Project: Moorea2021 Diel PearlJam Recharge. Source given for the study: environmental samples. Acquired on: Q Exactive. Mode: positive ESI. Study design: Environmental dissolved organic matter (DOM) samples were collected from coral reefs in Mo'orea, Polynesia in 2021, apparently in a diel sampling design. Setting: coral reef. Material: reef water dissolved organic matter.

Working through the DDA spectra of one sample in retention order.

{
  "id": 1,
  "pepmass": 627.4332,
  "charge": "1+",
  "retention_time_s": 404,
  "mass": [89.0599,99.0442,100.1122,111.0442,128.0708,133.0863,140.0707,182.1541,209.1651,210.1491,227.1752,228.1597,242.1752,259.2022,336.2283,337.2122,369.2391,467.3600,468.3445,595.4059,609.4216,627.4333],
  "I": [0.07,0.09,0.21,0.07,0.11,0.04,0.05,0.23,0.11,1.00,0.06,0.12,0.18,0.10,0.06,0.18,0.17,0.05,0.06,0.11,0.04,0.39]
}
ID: Ion C32H59N4O8+, likely [M+H]+ of C32H58N4O8; structure open. Class: Fatty Acyls. (p = 0.99)

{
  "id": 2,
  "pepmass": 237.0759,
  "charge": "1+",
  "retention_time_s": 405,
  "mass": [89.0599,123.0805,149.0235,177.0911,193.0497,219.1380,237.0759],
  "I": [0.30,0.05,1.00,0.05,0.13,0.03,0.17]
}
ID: Assigned ions: 193.0497 C10H9O4+, 149.0235 C8H5O3+, 89.0599 C4H9O2+. Ion formula C12H13O5+; adduct and structure open. (p = 1.00)

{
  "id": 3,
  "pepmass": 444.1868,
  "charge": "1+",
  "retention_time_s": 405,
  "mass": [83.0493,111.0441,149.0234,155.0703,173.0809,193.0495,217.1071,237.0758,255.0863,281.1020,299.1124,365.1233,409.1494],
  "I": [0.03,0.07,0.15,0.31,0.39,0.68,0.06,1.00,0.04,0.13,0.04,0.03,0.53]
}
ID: Main product ions: 409.1494 C20H25O9+, 237.0758 C12H13O5+, 193.0495 C10H9O4+, 173.0809 C8H13O4+. Ion C20H30NO10+, likely [M+NH4]+ of C20H26O10; structure open. (p = 0.93)

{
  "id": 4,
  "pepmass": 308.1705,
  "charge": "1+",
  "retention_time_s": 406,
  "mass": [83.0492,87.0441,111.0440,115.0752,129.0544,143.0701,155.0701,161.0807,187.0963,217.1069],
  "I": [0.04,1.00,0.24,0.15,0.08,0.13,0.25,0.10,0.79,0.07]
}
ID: Ion C13H26NO7+, likely [M+NH4]+ of C13H22O7; structure open. (p = 0.99).
Structure candidates for C13H22O7 [M+NH4]+, most likely first: COC(=O)CCCCC(=O)OCCOCCOC(C)=O (in silico), p=0.11; not listed, p=0.89

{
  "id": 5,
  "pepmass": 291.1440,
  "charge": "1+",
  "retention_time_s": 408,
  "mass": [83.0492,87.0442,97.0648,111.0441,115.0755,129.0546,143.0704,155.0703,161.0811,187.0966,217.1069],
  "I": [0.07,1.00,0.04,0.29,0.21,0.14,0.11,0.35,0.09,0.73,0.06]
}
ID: Ion C13H23O7+, likely [M+H]+ of C13H22O7; structure open. (p = 0.98)

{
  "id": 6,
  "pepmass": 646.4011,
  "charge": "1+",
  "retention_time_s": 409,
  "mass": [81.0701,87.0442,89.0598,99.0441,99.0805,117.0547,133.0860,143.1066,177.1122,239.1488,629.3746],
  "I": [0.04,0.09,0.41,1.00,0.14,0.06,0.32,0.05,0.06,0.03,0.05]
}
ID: Assigned ions: 133.0860 C6H13O3+, 117.0547 C5H9O3+, 99.0805 C6H11O+, 99.0441 C5H7O2+, 89.0598 C4H9O2+, 87.0442 C4H7O2+. Ion C29H60NO14+, likely [M+NH4]+ of C29H56O14; structure open. Class: Carboxylic acids and derivatives. (p = 0.99).
Structure candidates for C29H56O14 [M+NH4]+, most likely first: C#CCOCCOCCOCCOCCOCCOCCOCCOCCOCCOCCOCCOCCOCCO, p=0.21; not listed, p=0.79

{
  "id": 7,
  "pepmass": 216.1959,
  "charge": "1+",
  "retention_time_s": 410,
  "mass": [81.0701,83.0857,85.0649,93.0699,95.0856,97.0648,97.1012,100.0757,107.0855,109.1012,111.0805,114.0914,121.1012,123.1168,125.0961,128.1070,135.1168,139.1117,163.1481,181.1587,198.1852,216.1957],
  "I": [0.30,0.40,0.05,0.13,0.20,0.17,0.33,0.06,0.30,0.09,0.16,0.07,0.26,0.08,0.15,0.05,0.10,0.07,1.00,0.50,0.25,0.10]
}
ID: Fragments: 181.1587 C12H21O+, 163.1481 C12H19+, 107.0855 C8H11+, 97.1012 C7H13+, 83.0857 C6H11+, 81.0701 C6H9+. Ion formula C12H26NO2+; adduct and structure open. (p = 1.00)

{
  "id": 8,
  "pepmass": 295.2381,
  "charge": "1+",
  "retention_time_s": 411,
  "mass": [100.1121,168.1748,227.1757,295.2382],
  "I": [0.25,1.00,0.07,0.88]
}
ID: Peaks explained: 227.1757 C12H23N2O2+, 168.1748 C11H22N+, 100.1121 C6H14N+. Ion formula C17H31N2O2+; adduct and structure open. (p = 0.97)

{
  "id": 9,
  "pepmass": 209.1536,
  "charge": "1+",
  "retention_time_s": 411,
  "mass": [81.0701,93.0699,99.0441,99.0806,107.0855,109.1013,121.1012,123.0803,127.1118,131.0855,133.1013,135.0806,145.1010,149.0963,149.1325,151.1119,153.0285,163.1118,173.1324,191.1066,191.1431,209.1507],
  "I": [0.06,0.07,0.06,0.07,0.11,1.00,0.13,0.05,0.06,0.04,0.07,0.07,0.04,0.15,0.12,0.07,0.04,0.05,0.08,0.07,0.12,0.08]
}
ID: Fragments: 149.0963 C10H13O+, 109.1013 C8H13+. Ion formula C13H21O2+; adduct and structure open. (p = 1.00)

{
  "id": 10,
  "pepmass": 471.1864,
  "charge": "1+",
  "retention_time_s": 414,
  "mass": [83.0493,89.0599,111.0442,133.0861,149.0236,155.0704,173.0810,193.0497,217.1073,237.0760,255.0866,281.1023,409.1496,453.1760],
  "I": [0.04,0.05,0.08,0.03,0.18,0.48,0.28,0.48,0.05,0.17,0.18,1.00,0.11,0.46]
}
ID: Fragment formulas: 281.1023 C14H17O6+, 193.0497 C10H9O4+, 155.0704 C8H11O3+. Ion formula probably C22H31O11+. (p = 0.55)

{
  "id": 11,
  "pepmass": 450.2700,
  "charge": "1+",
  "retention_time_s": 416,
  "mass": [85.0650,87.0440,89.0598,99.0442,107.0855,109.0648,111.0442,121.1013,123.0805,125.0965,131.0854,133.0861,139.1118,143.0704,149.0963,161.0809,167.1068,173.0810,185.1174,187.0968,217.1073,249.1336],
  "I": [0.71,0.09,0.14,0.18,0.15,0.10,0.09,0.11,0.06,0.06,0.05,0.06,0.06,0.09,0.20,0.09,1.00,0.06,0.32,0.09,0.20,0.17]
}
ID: Main product ions: 185.1174 C10H17O3+, 167.1068 C10H15O2+, 85.0650 C5H9O+. Ion C21H40NO9+, likely [M+NH4]+ of C21H36O9; structure open. (p = 0.99)

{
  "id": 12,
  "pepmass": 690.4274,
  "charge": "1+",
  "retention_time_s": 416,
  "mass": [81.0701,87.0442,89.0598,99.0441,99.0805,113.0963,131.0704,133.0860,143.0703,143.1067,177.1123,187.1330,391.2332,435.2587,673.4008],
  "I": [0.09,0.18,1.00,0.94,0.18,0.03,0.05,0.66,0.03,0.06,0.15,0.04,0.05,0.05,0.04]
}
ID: Fragment formulas: 133.0860 C6H13O3+, 99.0441 C5H7O2+, 89.0598 C4H9O2+. Ion C31H64NO15+, likely [M+NH4]+ of C31H60O15; structure open. Class: Organooxygen compounds. (p = 0.99).
Structure candidates for C31H60O15 [M+NH4]+, most likely first: C#CCOCCOCCOCCOCCOCCOCCOCCOCCOCCOCCOCCOCCOCCOCCO, p=0.19; C=CC(=O)OCCOCCOCCOCCOCCOCCOCCOCCOCCOCCOCCOCCOCCOCC, p=0.06; not listed, p=0.75

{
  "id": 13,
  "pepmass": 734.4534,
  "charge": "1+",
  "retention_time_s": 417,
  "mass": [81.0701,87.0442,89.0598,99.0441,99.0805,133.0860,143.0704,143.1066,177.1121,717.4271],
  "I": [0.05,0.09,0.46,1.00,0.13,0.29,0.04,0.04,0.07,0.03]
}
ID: Main product ions: 133.0860 C6H13O3+, 99.0805 C6H11O+, 99.0441 C5H7O2+, 89.0598 C4H9O2+. Ion C33H68NO16+, likely [M+NH4]+ of C33H64O16; structure open. (p = 0.97)

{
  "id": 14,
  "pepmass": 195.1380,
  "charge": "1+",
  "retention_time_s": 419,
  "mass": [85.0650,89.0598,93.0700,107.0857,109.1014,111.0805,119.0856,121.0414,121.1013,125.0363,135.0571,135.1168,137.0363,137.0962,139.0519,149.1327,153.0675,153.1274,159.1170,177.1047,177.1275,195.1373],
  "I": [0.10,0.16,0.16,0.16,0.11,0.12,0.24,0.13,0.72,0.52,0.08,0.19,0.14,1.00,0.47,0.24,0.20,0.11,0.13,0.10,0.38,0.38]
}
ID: Peaks explained: 137.0962 C9H13O+, 121.1013 C9H13+. Ion C12H19O2+, likely [M+H]+ of C12H18O2; structure open. (p = 0.92)

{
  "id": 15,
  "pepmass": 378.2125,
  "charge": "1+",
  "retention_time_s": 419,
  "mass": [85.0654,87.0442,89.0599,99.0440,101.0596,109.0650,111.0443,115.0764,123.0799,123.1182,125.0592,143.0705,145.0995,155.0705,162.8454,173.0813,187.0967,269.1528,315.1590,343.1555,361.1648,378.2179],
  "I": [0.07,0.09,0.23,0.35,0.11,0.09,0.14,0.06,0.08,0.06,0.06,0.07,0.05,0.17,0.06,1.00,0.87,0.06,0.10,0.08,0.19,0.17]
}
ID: Assigned ions: 187.0967 C9H15O4+, 173.0813 C8H13O4+, 155.0705 C8H11O3+, 111.0443 C6H7O2+, 99.0440 C5H7O2+, 89.0599 C4H9O2+. Ion C17H32NO8+, likely [M+NH4]+ of C17H28O8; structure open. (p = 0.95)

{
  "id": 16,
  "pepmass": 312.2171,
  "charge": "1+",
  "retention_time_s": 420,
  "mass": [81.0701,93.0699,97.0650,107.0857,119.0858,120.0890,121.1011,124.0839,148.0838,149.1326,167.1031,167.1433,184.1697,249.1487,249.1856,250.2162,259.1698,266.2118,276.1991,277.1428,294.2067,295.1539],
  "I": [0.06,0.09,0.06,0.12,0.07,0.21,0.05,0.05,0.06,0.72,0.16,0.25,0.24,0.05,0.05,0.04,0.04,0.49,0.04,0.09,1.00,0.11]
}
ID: Assigned ions: 294.2067 C17H28NO3+, 266.2118 C16H28NO2+, 184.1697 C11H22NO+, 167.1433 C11H19O+, 149.1326 C11H17+, 107.0857 C8H11+. Ion formula C17H30NO4+; adduct and structure open. (p = 1.00)

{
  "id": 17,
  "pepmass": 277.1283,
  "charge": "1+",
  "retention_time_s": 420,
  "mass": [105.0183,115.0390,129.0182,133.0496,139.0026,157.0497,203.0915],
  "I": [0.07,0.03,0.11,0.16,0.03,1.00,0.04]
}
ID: Main product ions: 157.0497 C7H9O4+, 133.0496 C5H9O4+. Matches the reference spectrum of Triethyl citrate. Formula C12H20O7, ion [M+H]+, structure CCOC(=O)CC(O)(CC(=O)OCC)C(=O)OCC.

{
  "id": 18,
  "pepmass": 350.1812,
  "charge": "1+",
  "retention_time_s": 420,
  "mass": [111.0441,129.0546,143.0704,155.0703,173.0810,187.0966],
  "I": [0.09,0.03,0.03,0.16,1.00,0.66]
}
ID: Main product ions: 187.0966 C9H15O4+, 173.0810 C8H13O4+, 155.0703 C8H11O3+, 111.0441 C6H7O2+. Ion C15H28NO8+, likely [M+NH4]+ of C15H24O8; structure open. Class: Carboxylic acids and derivatives. (p = 0.99)

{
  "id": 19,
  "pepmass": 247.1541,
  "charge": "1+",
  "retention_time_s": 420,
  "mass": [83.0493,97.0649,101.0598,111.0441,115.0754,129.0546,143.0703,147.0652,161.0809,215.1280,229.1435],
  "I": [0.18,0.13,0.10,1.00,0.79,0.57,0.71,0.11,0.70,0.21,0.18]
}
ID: Assigned ions: 161.0809 C7H13O4+, 143.0703 C7H11O3+, 115.0754 C6H11O2+, 111.0441 C6H7O2+. Ion C12H23O5+, likely [M+H]+ of C12H22O5; structure open. (p = 1.00)

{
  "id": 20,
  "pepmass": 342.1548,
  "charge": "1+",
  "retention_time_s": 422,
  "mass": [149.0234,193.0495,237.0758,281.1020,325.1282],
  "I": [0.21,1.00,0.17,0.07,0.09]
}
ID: Fragments: 325.1282 C16H21O7+, 281.1020 C14H17O6+, 237.0758 C12H13O5+, 193.0495 C10H9O4+, 149.0234 C8H5O3+. Ion C16H24NO7+, likely [M+NH4]+ of C16H20O7; structure open. (p = 0.99).
Structure candidates for C16H20O7 [M+NH4]+, most likely first: O=C1OCCOCCOCCOCCOC(=O)c2cccc1c2, p=0.27; O=C1OCCOCCOCCOCCOC(=O)c2ccccc21, p=0.08; O=C1OCCOCCOCCOCCOC(=O)c2ccc1cc2, p=0.04; not listed, p=0.61
